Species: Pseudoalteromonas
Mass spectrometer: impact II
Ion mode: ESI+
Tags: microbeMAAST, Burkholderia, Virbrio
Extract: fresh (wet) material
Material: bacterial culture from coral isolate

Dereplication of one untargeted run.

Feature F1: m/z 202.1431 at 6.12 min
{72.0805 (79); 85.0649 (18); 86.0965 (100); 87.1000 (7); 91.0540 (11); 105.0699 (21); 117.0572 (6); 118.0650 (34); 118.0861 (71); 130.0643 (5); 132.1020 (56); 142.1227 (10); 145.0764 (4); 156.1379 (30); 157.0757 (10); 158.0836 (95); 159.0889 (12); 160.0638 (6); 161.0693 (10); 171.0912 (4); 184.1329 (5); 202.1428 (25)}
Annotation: Ion C10H20NO3+, likely [M+H]+ of C10H19NO3; structure open.
Peaks: 202.1428 = precursor; 184.1329 = C10H18NO2+ (H2O lost); 156.1379 = C9H18NO+ (CH2O2 lost); 142.1227 = C8H16NO+ (C2H4O2 lost); 132.1020 = C6H14NO2+ (C4H6O lost); 118.0861 = C5H12NO2+ (C5H8O lost); 118.0650 = C8H8N+ (C2H12O3 lost); 105.0699 = C8H9+ (C2H11NO3 lost); 91.0540 = C7H7+; 86.0965 = C5H12N+; 85.0649 = C5H9O+; 72.0805 = C4H10N+

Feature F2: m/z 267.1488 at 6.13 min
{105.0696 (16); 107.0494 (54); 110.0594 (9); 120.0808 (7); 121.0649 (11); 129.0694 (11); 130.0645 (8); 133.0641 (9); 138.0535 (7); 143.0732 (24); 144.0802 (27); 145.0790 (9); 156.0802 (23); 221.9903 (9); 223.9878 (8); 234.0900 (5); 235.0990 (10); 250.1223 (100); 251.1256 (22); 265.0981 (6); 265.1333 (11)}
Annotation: Ion formula C17H19N2O+; adduct and structure open.
Peaks: 250.1223 = C17H16NO+ (NH3 lost); 235.0990 = C16H13NO+•; 156.0802 = C11H10N+; 144.0802 = C10H10N+; 143.0732 = C10H9N+•; 133.0641 = C9H9O+; 130.0645 = C9H8N+; 129.0694 = C10H9+; 121.0649 = C8H9O+; 120.0808 = C8H10N+; 110.0594 = C6H8NO+; 107.0494 = C7H7O+; 105.0696 = C8H9+

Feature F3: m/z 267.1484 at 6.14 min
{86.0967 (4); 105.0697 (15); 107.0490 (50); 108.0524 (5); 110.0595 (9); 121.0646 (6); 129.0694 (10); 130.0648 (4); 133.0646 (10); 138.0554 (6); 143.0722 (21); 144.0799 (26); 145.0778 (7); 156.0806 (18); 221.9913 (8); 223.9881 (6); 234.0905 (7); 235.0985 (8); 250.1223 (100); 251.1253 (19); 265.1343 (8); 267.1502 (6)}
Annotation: Ion formula C17H19N2O+; adduct and structure open.
Peaks: 267.1502 = precursor; 250.1223 = C17H16NO+ (NH3 lost); 156.0806 = C11H10N+; 144.0799 = C10H10N+; 143.0722 = C10H9N+•; 133.0646 = C9H9O+; 130.0648 = C9H8N+; 129.0694 = C10H9+; 121.0646 = C8H9O+; 110.0595 = C6H8NO+; 107.0490 = C7H7O+; 105.0697 = C8H9+; 86.0967 = C5H12N+

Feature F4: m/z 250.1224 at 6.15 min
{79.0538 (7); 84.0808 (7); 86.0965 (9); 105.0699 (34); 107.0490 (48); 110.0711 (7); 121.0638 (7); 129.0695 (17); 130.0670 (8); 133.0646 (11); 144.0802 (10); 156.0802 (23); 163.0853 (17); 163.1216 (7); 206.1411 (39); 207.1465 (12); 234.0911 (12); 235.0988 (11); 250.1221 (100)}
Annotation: Ion formula C17H16NO+; adduct and structure open. Another ion of the same compound would help confirm this.
Peaks: 250.1221 = precursor; 235.0988 = C16H13NO+•; 234.0911 = C16H12NO+ (CH4 lost); 156.0802 = C11H10N+ (C6H6O lost); 144.0802 = C10H10N+; 133.0646 = C9H9O+; 129.0695 = C10H9+; 121.0638 = C8H9O+; 107.0490 = C7H7O+; 105.0699 = C8H9+; 84.0808 = C5H10N+; 79.0538 = C6H7+

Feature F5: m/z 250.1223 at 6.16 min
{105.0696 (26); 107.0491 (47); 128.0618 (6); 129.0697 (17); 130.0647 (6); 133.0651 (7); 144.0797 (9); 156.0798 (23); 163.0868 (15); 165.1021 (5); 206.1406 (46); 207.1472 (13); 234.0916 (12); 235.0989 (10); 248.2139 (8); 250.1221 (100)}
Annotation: Ion formula C17H16NO+; adduct and structure open. Another ion of the same compound would help confirm this.
Peaks: 250.1221 = precursor; 235.0989 = C16H13NO+•; 234.0916 = C16H12NO+ (CH4 lost); 156.0798 = C11H10N+ (C6H6O lost); 144.0797 = C10H10N+; 133.0651 = C9H9O+; 130.0647 = C9H8N+; 129.0697 = C10H9+; 128.0618 = C10H8+•; 107.0491 = C7H7O+; 105.0696 = C8H9+

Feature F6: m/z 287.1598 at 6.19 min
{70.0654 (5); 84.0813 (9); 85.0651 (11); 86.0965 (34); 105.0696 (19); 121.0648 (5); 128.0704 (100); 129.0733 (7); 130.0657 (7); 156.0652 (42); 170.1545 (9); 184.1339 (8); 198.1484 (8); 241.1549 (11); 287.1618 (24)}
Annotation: Ion C13H23N2O5+, likely [M+H]+ of C13H22N2O5; structure open.
Peaks: 287.1618 = precursor; 241.1549 = C12H21N2O3+ (CH2O2 lost); 198.1484 = C11H20NO2+ (C2H3NO3 lost); 184.1339 = C10H18NO2+; 170.1545 = C10H20NO+; 156.0652 = C7H10NO3+; 130.0657 = C9H8N+; 128.0704 = C6H10NO2+; 121.0648 = C8H9O+; 105.0696 = C8H9+; 86.0965 = C5H12N+; 85.0651 = C5H9O+; 84.0813 = C5H10N+; 70.0654 = C4H8N+

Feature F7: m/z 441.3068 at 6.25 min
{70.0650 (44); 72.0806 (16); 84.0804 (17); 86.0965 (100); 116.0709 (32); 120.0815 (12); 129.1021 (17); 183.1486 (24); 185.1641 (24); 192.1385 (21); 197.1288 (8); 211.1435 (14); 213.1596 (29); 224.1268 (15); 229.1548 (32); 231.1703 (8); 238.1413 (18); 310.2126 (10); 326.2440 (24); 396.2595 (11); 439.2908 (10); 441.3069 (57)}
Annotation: Ion C22H41N4O5+, likely [M+H]+ of C22H40N4O5; structure open.
Peaks: 441.3069 = precursor; 326.2440 = C17H32N3O3+; 310.2126 = C16H28N3O3+; 238.1413 = C11H18N4O2+•; 231.1703 = C11H23N2O3+; 229.1548 = C11H21N2O3+; 224.1268 = C10H16N4O2+•; 213.1596 = C11H21N2O2+; 211.1435 = C11H19N2O2+; 197.1288 = C10H17N2O2+; 192.1385 = C12H18NO+; 185.1641 = C10H21N2O+; 183.1486 = C10H19N2O+; 129.1021 = C6H13N2O+; 120.0815 = C8H10N+; 116.0709 = C5H10NO2+; 86.0965 = C5H12N+; 84.0804 = C5H10N+; 72.0806 = C4H10N+; 70.0650 = C4H8N+

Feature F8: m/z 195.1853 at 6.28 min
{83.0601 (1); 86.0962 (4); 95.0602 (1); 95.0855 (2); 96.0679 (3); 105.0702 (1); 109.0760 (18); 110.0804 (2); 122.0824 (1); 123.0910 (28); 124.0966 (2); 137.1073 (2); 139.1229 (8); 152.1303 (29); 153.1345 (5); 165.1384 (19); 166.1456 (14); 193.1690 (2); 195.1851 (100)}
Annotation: Ion formula C12H23N2+; adduct and structure open.
Peaks: 195.1851 = precursor; 165.1384 = C10H17N2+ (C2H6 lost); 139.1229 = C8H15N2+ (C4H8 lost); 137.1073 = C8H13N2+ (C4H10 lost); 123.0910 = C7H11N2+ (C5H12 lost); 109.0760 = C6H9N2+ (C6H14 lost); 105.0702 = C8H9+ (C4H14N2 lost); 95.0855 = C7H11+; 95.0602 = C5H7N2+; 86.0962 = C5H12N+

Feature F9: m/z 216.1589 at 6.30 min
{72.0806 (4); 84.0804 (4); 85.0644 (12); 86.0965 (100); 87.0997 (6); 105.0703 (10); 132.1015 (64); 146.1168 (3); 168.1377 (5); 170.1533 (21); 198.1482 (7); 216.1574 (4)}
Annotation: Ion C11H22NO3+, likely [M+H]+ of C11H21NO3; structure open. Class: Carboxylic acids and derivatives.
Peaks: 216.1574 = precursor; 198.1482 = C11H20NO2+ (H2O lost); 170.1533 = C10H20NO+ (CH2O2 lost); 168.1377 = C10H18NO+ (CH4O2 lost); 132.1015 = C6H14NO2+ (C5H8O lost); 105.0703 = C8H9+; 86.0965 = C5H12N+; 85.0644 = C5H9O+; 84.0804 = C5H10N+; 72.0806 = C4H10N+
Possible structures for C11H21NO3 [M+H]+ (probability): 4-methyl-2-(3-methylbutanoylamino)pentanoic acid, CC(C)CC(=O)NC(CC(C)C)C(=O)O (in silico) (5%); 4-methyl-2-(2-methylbutanoylamino)pentanoic acid, CCC(C)C(=O)NC(CC(C)C)C(=O)O (5%); not listed (90%)

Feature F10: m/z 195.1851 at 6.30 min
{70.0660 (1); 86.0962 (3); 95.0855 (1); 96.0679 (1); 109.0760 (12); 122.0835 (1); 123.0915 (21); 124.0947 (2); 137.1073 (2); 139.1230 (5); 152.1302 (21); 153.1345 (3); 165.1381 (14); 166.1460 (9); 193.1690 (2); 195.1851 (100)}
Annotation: Ion formula C12H23N2+; adduct and structure open.
Peaks: 195.1851 = precursor; 165.1381 = C10H17N2+ (C2H6 lost); 139.1230 = C8H15N2+ (C4H8 lost); 137.1073 = C8H13N2+ (C4H10 lost); 123.0915 = C7H11N2+ (C5H12 lost); 109.0760 = C6H9N2+ (C6H14 lost); 95.0855 = C7H11+; 86.0962 = C5H12N+; 70.0660 = C4H8N+

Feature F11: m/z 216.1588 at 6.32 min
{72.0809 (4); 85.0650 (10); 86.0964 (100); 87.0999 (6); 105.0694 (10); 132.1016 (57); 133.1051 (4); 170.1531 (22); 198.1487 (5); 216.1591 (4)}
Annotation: Ion C11H22NO3+, likely [M+H]+ of C11H21NO3; structure open. Class: Carboxylic acids and derivatives.
Peaks: 216.1591 = precursor; 198.1487 = C11H20NO2+ (H2O lost); 170.1531 = C10H20NO+ (CH2O2 lost); 132.1016 = C6H14NO2+ (C5H8O lost); 105.0694 = C8H9+; 86.0964 = C5H12N+; 85.0650 = C5H9O+
Possible structures for C11H21NO3 [M+H]+ (probability): 4-methyl-2-(3-methylbutanoylamino)pentanoic acid, CC(C)CC(=O)NC(CC(C)C)C(=O)O (in silico) (5%); 4-methyl-2-(2-methylbutanoylamino)pentanoic acid, CCC(C)C(=O)NC(CC(C)C)C(=O)O (5%); not listed (90%)

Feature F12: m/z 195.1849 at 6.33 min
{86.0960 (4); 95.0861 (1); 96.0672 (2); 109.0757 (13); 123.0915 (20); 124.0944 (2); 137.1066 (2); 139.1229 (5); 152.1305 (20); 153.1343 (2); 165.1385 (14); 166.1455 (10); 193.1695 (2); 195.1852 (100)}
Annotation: Ion formula C12H23N2+; adduct and structure open.
Peaks: 195.1852 = precursor; 165.1385 = C10H17N2+ (C2H6 lost); 139.1229 = C8H15N2+ (C4H8 lost); 137.1066 = C8H13N2+ (C4H10 lost); 123.0915 = C7H11N2+ (C5H12 lost); 109.0757 = C6H9N2+ (C6H14 lost); 95.0861 = C7H11+; 86.0960 = C5H12N+

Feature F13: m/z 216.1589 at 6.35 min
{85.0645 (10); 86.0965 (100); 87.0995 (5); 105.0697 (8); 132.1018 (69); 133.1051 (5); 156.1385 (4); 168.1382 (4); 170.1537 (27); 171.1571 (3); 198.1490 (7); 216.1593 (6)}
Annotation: Ion C11H22NO3+, likely [M+H]+ of C11H21NO3; structure open.
Peaks: 216.1593 = precursor; 198.1490 = C11H20NO2+ (H2O lost); 170.1537 = C10H20NO+ (CH2O2 lost); 132.1018 = C6H14NO2+ (C5H8O lost); 105.0697 = C8H9+; 86.0965 = C5H12N+; 85.0645 = C5H9O+
Possible structures for C11H21NO3 [M+H]+ (probability): 4-methyl-2-(3-methylbutanoylamino)pentanoic acid, CC(C)CC(=O)NC(CC(C)C)C(=O)O (in silico) (5%); 4-methyl-2-(2-methylbutanoylamino)pentanoic acid, CCC(C)C(=O)NC(CC(C)C)C(=O)O (5%); not listed (90%)

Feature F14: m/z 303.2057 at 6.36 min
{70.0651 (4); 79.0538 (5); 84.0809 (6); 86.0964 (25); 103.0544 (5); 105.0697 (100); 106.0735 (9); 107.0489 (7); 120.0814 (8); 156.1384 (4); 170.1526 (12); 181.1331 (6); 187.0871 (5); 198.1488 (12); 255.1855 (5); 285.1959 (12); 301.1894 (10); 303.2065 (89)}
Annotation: Ion C18H27N2O2+, likely [M+H]+ of C18H26N2O2; structure open.
Peaks: 303.2065 = precursor; 285.1959 = C18H25N2O+ (H2O lost); 255.1855 = C17H23N2+ (CH4O2 lost); 198.1488 = C11H20NO2+; 187.0871 = C11H11N2O+; 181.1331 = C10H17N2O+; 156.1384 = C9H18NO+; 120.0814 = C8H10N+; 107.0489 = C7H7O+; 105.0697 = C8H9+; 103.0544 = C8H7+; 86.0964 = C5H12N+; 84.0809 = C5H10N+; 79.0538 = C6H7+; 70.0651 = C4H8N+

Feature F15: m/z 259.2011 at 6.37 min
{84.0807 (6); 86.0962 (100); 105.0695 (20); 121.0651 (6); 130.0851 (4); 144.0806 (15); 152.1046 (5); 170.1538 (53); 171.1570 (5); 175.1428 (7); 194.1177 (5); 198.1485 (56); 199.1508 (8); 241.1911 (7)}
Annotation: Ion C13H27N2O3+, likely [M+H]+ of C13H26N2O3; structure open.
Peaks: 241.1911 = C13H25N2O2+ (H2O lost); 198.1485 = C11H20NO2+ (C2H7NO lost); 170.1538 = C10H20NO+ (C3H7NO2 lost); 130.0851 = C6H12NO2+; 121.0651 = C8H9O+; 105.0695 = C8H9+; 86.0962 = C5H12N+; 84.0807 = C5H10N+

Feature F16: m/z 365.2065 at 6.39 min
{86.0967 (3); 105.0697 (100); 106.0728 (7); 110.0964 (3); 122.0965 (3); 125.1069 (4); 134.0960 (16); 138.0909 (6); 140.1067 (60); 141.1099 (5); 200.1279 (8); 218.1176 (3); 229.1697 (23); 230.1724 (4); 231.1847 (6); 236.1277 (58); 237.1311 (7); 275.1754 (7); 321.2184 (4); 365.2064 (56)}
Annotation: C19H29N2O5+ fits the precursor and fragments; [M+H]+ of C19H28N2O5. Structure not assigned.
Peaks: 365.2064 = precursor; 275.1754 = C16H23N2O2+ (C3H6O3 lost); 236.1277 = C13H18NO3+; 231.1847 = C15H23N2+; 229.1697 = C15H21N2+; 200.1279 = C10H18NO3+; 140.1067 = C8H14NO+; 138.0909 = C8H12NO+; 134.0960 = C9H12N+; 125.1069 = C7H13N2+; 105.0697 = C8H9+

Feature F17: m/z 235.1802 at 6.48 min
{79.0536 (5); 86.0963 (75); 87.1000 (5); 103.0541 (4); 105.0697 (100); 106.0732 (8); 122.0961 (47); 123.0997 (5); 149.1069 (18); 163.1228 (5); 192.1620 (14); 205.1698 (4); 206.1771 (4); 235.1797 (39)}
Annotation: Ion C14H23N2O+, likely [M+H]+ of C14H22N2O; structure open.
Peaks: 235.1797 = precursor; 205.1698 = C13H21N2+ (CH2O lost); 192.1620 = C12H20N2+•; 163.1228 = C10H15N2+ (C4H8O lost); 149.1069 = C9H13N2+ (C5H10O lost); 122.0961 = C8H12N+; 105.0697 = C8H9+; 103.0541 = C8H7+; 86.0963 = C5H12N+; 79.0536 = C6H7+

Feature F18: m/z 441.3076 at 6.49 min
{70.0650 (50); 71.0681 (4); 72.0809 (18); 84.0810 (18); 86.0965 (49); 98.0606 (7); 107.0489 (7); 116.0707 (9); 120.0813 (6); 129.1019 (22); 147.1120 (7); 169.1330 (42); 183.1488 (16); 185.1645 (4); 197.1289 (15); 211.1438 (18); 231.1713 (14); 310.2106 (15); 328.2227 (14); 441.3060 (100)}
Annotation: Ion C22H41N4O5+, likely [M+H]+ of C22H40N4O5; structure open.
Peaks: 441.3060 = precursor; 328.2227 = C16H30N3O4+; 211.1438 = C11H19N2O2+; 197.1289 = C10H17N2O2+; 185.1645 = C10H21N2O+; 183.1488 = C10H19N2O+; 169.1330 = C9H17N2O+; 147.1120 = C6H15N2O2+; 129.1019 = C6H13N2O+; 120.0813 = C8H10N+; 116.0707 = C5H10NO2+; 107.0489 = C7H7O+; 98.0606 = C5H8NO+; 86.0965 = C5H12N+; 84.0810 = C5H10N+; 72.0809 = C4H10N+; 70.0650 = C4H8N+

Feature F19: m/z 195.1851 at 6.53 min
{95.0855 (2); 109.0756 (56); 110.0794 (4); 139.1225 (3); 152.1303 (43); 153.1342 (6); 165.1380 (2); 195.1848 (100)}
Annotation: Ion formula C12H23N2+; adduct and structure open.
Peaks: 195.1848 = precursor; 139.1225 = C8H15N2+ (C4H8 lost); 109.0756 = C6H9N2+ (C6H14 lost)

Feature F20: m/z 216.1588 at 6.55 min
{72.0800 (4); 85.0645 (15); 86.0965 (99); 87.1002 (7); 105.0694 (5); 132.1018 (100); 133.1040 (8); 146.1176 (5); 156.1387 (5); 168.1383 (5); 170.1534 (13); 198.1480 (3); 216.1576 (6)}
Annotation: Ion C11H22NO3+, likely [M+H]+ of C11H21NO3; structure open.
Peaks: 216.1576 = precursor; 170.1534 = C10H20NO+ (CH2O2 lost); 168.1383 = C10H18NO+ (CH4O2 lost); 156.1387 = C9H18NO+ (C2H4O2 lost); 146.1176 = C7H16NO2+ (C4H6O lost); 132.1018 = C6H14NO2+ (C5H8O lost); 105.0694 = C8H9+; 86.0965 = C5H12N+; 85.0645 = C5H9O+
Possible structures for C11H21NO3 [M+H]+ (probability): 4-methyl-2-(3-methylbutanoylamino)pentanoic acid, CC(C)CC(=O)NC(CC(C)C)C(=O)O (in silico) (5%); 4-methyl-2-(2-methylbutanoylamino)pentanoic acid, CCC(C)C(=O)NC(CC(C)C)C(=O)O (5%); not listed (90%)

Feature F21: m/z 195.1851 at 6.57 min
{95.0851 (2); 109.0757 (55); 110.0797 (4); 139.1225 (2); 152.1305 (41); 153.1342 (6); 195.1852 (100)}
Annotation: Ion formula C12H23N2+; adduct and structure open.
Peaks: 195.1852 = precursor; 109.0757 = C6H9N2+ (C6H14 lost)

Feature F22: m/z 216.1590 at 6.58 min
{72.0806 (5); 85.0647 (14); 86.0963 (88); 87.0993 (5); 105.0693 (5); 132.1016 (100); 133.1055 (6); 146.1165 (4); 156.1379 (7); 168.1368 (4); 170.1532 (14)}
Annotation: Ion C11H22NO3+, likely [M+H]+ of C11H21NO3; structure open. Class: Carboxylic acids and derivatives.
Peaks: 170.1532 = C10H20NO+ (CH2O2 lost); 156.1379 = C9H18NO+ (C2H4O2 lost); 132.1016 = C6H14NO2+ (C5H8O lost); 105.0693 = C8H9+; 86.0963 = C5H12N+; 85.0647 = C5H9O+; 72.0806 = C4H10N+
Possible structures for C11H21NO3 [M+H]+ (probability): 4-methyl-2-(3-methylbutanoylamino)pentanoic acid, CC(C)CC(=O)NC(CC(C)C)C(=O)O (in silico) (5%); 4-methyl-2-(2-methylbutanoylamino)pentanoic acid, CCC(C)C(=O)NC(CC(C)C)C(=O)O (5%); not listed (90%)

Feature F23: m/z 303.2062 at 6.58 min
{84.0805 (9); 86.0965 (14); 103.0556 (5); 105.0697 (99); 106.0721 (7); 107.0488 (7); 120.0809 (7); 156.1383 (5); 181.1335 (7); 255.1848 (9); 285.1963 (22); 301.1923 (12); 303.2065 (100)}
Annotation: Ion C18H27N2O2+, likely [M+H]+ of C18H26N2O2; structure open.
Peaks: 303.2065 = precursor; 285.1963 = C18H25N2O+ (H2O lost); 255.1848 = C17H23N2+ (CH4O2 lost); 181.1335 = C10H17N2O+; 156.1383 = C9H18NO+; 120.0809 = C8H10N+; 107.0488 = C7H7O+; 105.0697 = C8H9+; 86.0965 = C5H12N+; 84.0805 = C5H10N+

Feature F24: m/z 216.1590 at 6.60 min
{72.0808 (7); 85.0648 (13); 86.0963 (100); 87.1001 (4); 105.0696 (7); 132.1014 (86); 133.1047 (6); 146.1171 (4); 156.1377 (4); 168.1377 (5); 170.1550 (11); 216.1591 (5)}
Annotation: Ion C11H22NO3+, likely [M+H]+ of C11H21NO3; structure open.
Peaks: 216.1591 = precursor; 168.1377 = C10H18NO+ (CH4O2 lost); 132.1014 = C6H14NO2+ (C5H8O lost); 105.0696 = C8H9+; 86.0963 = C5H12N+; 85.0648 = C5H9O+; 72.0808 = C4H10N+
Possible structures for C11H21NO3 [M+H]+ (probability): 4-methyl-2-(3-methylbutanoylamino)pentanoic acid, CC(C)CC(=O)NC(CC(C)C)C(=O)O (in silico) (5%); 4-methyl-2-(2-methylbutanoylamino)pentanoic acid, CCC(C)C(=O)NC(CC(C)C)C(=O)O (5%); not listed (90%)

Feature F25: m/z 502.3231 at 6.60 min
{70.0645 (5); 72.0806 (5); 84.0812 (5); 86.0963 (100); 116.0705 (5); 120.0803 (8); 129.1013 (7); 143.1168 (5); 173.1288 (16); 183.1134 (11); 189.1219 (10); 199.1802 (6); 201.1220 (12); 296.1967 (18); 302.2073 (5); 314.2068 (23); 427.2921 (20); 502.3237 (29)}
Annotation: Ion C23H44N5O7+, likely [M+H]+ of C23H43N5O7; structure open. Class: Polypeptides.
Peaks: 502.3237 = precursor; 427.2921 = C21H39N4O5+ (C2H5NO2 lost); 314.2068 = C15H28N3O4+; 302.2073 = C14H28N3O4+; 296.1967 = C15H26N3O3+; 199.1802 = C11H23N2O+; 183.1134 = C9H15N2O2+; 173.1288 = C8H17N2O2+; 129.1013 = C6H13N2O+; 120.0803 = C8H10N+; 116.0705 = C5H10NO2+; 86.0963 = C5H12N+; 84.0812 = C5H10N+; 72.0806 = C4H10N+; 70.0645 = C4H8N+
